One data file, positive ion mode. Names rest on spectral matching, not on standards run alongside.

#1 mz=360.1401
69.9603 57
70.0652 113 C4H8N+
74.0572 50
82.9900 63
88.0395 357 C3H6NO2+
116.0706 999 C5H10NO2+
196.0603 160 C9H10NO4+
227.0649 130
231.0984 180 C9H15N2O5+
315.6635 62
Assignment: C14H22N3O8+; most likely C14H21N3O8 as [M+H]+. No structure assigned. Eluted at 1.9 min.
Structure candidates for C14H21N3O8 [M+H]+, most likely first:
- 7% Glu-Asp-Pro, NC(CCC(=O)O)C(=O)NC(CC(=O)O)C(=O)N1CCCC1C(=O)O
- 6% CC(=O)NC(CO)C(=O)NC(CC(=O)O)C(=O)N1CCCC1C(=O)O (in silico)
- 87% not listed

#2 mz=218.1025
74.0237 41 C2H4NO2+
84.0809 182 C5H10N+
88.0394 120 C3H6NO2+
126.0914 479 C7H12NO+ (C2H4O4 lost)
130.0864 999 C6H12NO2+ (C3H4O3 lost)
154.0863 79 C8H12NO2+ (CH2O2 + H2O lost)
172.0968 191 C8H14NO3+ (CH2O2 lost)
200.0921 86 C9H14NO4+ (H2O lost)
211.9476 30
218.1027 193 precursor
Assignment: C9H16NO5+; most likely C9H15NO5 as [M+H]+. No structure assigned. Likely class: Carboxylic acids and derivatives. Eluted at 1.7 min.

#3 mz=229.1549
137.1073 34 C8H13N2+ (C3H8O3 lost)
151.1232 140 C9H15N2+ (C2H6O3 lost)
181.1337 30 C10H17N2O+ (CH4O2 lost)
193.1333 87 C11H17N2O+ (2 H2O lost)
211.1444 105 C11H19N2O2+ (H2O lost)
229.1549 999 precursor
Assignment: C11H21N2O3+; most likely C11H20N2O3 as [M+H]+. No structure assigned. Eluted at 2.0 min.

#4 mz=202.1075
57.0702 43 C4H9+
69.0699 70 C5H9+
70.0287 49 C3H4NO+
72.0442 97 C3H6NO+
73.0283 71 C3H5O2+
85.0645 52 C5H9O+
86.0964 74 C5H12N+
87.0804 38 C5H11O+
95.0492 66 C6H7O+
98.0237 185 C4H4NO2+
100.0392 94 C4H6NO2+
103.0750 39 C5H11O2+ (C4H5NO2 lost)
113.0592 22 C6H9O2+ (C3H7NO2 lost)
116.0344 241 C4H6NO3+ (C5H10O lost)
124.0759 229 C7H10NO+ (C2H6O3 lost)
142.0865 215 C7H12NO2+ (C2H4O2 lost)
156.1019 28 C8H14NO2+ (CH2O2 lost)
160.0969 99 C7H14NO3+ (C2H2O lost)
166.0861 49 C9H12NO2+ (2 H2O lost)
174.1127 90 C8H16NO3+ (CO lost)
184.0970 346 C9H14NO3+ (H2O lost)
202.1075 999 precursor
Assignment: Composition C9H16NO4+; not identified further. Likely class: Organooxygen compounds. Eluted at 2.8 min.

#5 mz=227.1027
57.9767 52
65.0844 70
70.0653 349 C4H8N+ pyrrolinium (proline/pyrrolidine immonium)
84.0444 519 C4H6NO+ (piece *C1CCC(=O)N1)
95.0919 70
113.9636 91
116.0708 999 C5H10NO2+
181.0977 210 C9H13N2O2+ (CH2O2 lost)
209.0926 152 C10H13N2O3+ (H2O lost)
227.1030 725 precursor
Assignment: C10H14N2O4, seen as [M+H]+. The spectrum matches PyroGlu-Pro, C(=O)(C1CCC(=O)N1)N1CCCC1C(=O)O (MSI level 2). Compound class: Carboxylic acids and derivatives. Eluted at 2.6 min.

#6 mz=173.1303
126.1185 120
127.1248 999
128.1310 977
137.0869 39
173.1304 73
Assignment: Not annotated. Eluted at 2.4 min.

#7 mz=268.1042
51.9528 36
82.9628 31
115.9498 38
136.0619 999 C5H6N5+
178.0723 216 C7H8N5O+ (C3H6O3 lost)
245.2299 68
268.1038 271 precursor
Assignment: Composition C10H14N5O4+; not identified further. Eluted at 2.0 min.
Structure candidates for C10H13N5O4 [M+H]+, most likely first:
- 10% 2-(hydroxymethyl)-5-(2-imino-1H-purin-9-yl)oxolane-3,4-diol, N=c1nc2c(c[nH]1)ncn2C1OC(CO)C(O)C1O
- 7% 2-(6-aminopurin-9-yl)-5-methoxyoxolane-3,4-diol, COC1OC(n2cnc3c(N)ncnc32)C(O)C1O
- 5% Adenosine, Nc1ncnc2c1ncn2C1OC(CO)C(O)C1O
- 78% not listed

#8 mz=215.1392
70.0653 999 C4H8N+
84.9598 182
158.9264 75
176.7829 54
177.8073 58
178.8910 67
204.9350 78
215.1392 555 precursor
Assignment: C10H19N2O3+; most likely C10H18N2O3 as [M+H]+. No structure assigned. Likely class: Carboxylic acids and derivatives. Eluted at 1.8 min.
Structure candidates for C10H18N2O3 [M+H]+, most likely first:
- 23% H-Pro-Val-OH, CC(C)C(NC(=O)C1CCCN1)C(=O)O
- 77% not listed

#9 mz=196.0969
119.0491 156 C8H7O+ (C2H7NO2 lost)
136.0758 999 C8H10NO+ tyrosine immonium
137.0598 424 C8H9O2+ (C2H5NO lost)
147.0442 150 C9H7O2+ (CH7NO lost)
178.9503 40
179.0704 462 C10H11O3+ (NH3 lost)
196.0970 101 precursor
Assignment: C10H13NO3, seen as [M+H]+. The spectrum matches Tyrosine methyl ester, COC(=O)C(N)Cc1ccc(O)cc1 (MSI level 2). Compound class: Organic acids and derivatives > Carboxylic acids and derivatives. Eluted at 2.9 min.

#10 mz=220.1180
69.0700 34 C5H9+
72.0445 93 C3H6NO+
85.0649 70 C5H9O+
90.0551 999 C3H8NO2+
95.0492 36 C6H7O+
98.0237 85 C4H4NO2+
103.0754 67 C5H11O2+ (piece *C(O)C(C)(C)CO)
116.0343 138 C4H6NO3+ (piece *C(=O)NCCC(=O)O)
124.0759 103 C7H10NO+ (C2H8O4 lost)
142.0864 68 C7H12NO2+ (C2H6O3 lost)
166.0862 31 C9H12NO2+ (3 H2O lost)
174.1127 36 C8H16NO3+ (CH2O2 lost)
184.0970 273 C9H14NO3+ (2 H2O lost)
202.1076 431 C9H16NO4+ (H2O lost)
220.1182 801 precursor
Assignment: Level 2: pantothenic acid | C9H17NO5 | [M+H]+ | CC(C)(CO)C(O)C(=O)NCCC(=O)O. Compound class: Organooxygen compounds. Eluted at 2.8 min.

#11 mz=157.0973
69.0449 590 C3H5N2+ (C4H8O2 lost)
106.9916 161
111.0917 999 C6H11N2+ (CH2O2 lost)
125.0025 116
151.0762 53
157.0971 72 precursor
Assignment: C7H13N2O2+; most likely C7H12N2O2 as [M+H]+. No structure assigned. Likely class: Carboxylic acids and derivatives. Eluted at 1.8 min.

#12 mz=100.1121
55.0547 555 C4H7+ (C2H7N lost)
83.0856 999 C6H11+ (NH3 lost)
100.1122 290 precursor
Assignment: Composition C6H14N+; not identified further. Eluted at 2.3 min.

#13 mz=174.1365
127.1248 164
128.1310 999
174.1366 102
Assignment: Not annotated. Eluted at 2.4 min.

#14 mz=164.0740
56.0499 588 C3H6N+
61.0110 163 C2H5S+
84.0444 36 C4H6NO+ (C2H8OS lost)
87.0264 74 C4H7S+ (C2H7NO2 lost)
88.0393 75 C3H6NO2+ (C3H8S lost)
104.0529 999 C4H10NS+ (C2H4O2 lost)
116.0705 124 C5H10NO2+ (CH4S lost)
140.9826 79
147.0477 432 C6H11O2S+ (NH3 lost)
164.0741 114 precursor
Assignment: C6H13NO2S, seen as [M+H]+. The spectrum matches Methionine methyl ester, COC(=O)C(N)CCSC (MSI level 2). Compound class: Organic acids and derivatives > Carboxylic acids and derivatives. Eluted at 2.3 min.

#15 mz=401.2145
60.0445 19 C2H6NO+
70.0653 146 C4H8N+
95.0601 8 C5H7N2+
102.0548 18 C4H8NO2+
112.0393 29 C5H6NO2+
112.0871 69 C5H10N3+
113.0712 11 C5H9N2O+
115.0867 58 C5H11N2O+
116.0707 120 C5H10NO2+
130.0508 33 C5H8NO3+
140.0815 46 C6H10N3O+
158.0932 33 C6H12N3O2+
175.1186 20 C6H15N4O2+
211.8252 11
219.9571 7
255.1450 33 C11H19N4O3+
258.1566 16 C10H20N5O3+
286.1520 67 C11H20N5O4+
304.1620 64 C11H22N5O5+ (C5H7NO lost)
342.1681 8
343.8075 6
343.8940 7
383.2047 19 C16H27N6O5+ (H2O lost)
401.2148 999 precursor
Assignment: C16H29N6O6+; most likely C16H28N6O6 as [M+H]+. No structure assigned. Likely class: Polypeptides. Eluted at 1.7 min.

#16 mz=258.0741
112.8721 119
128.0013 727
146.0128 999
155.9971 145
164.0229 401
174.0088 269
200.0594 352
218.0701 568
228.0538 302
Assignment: Not annotated. Eluted at 2.8 min.

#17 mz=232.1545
60.0812 99 C3H10N+
85.0285 999 C4H5O2+
173.0810 252 C8H13O4+ (C3H9N lost)
232.1545 838 precursor
Assignment: [M]+ of CAR 4:0, C11H22NO4; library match, given at the level the spectrum supports. Class: acylcarnitine. Eluted at 3.4 min.

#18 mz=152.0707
59.0730 37
110.0602 600 C6H8NO+ (C2H2O lost)
152.0706 999 precursor
Assignment: C8H10NO2+; most likely C8H9NO2 as [M+H]+. No structure assigned. Eluted at 3.1 min.
Structure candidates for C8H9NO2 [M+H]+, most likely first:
- 27% Acetaminophen, CC(=O)Nc1ccc(O)cc1
- 73% not listed

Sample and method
Acquired on: Q Exactive HF
Preparation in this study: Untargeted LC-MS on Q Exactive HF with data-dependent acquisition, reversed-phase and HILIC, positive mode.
Study design: Study of how the MYC co-factor Host Cell Factor-1 contributes to MYC-driven gene expression in a B cell lymphoma model using loss and gain of function.
Method: reversed-phase LC, positive mode, DDA
Run type: pooled QC
Data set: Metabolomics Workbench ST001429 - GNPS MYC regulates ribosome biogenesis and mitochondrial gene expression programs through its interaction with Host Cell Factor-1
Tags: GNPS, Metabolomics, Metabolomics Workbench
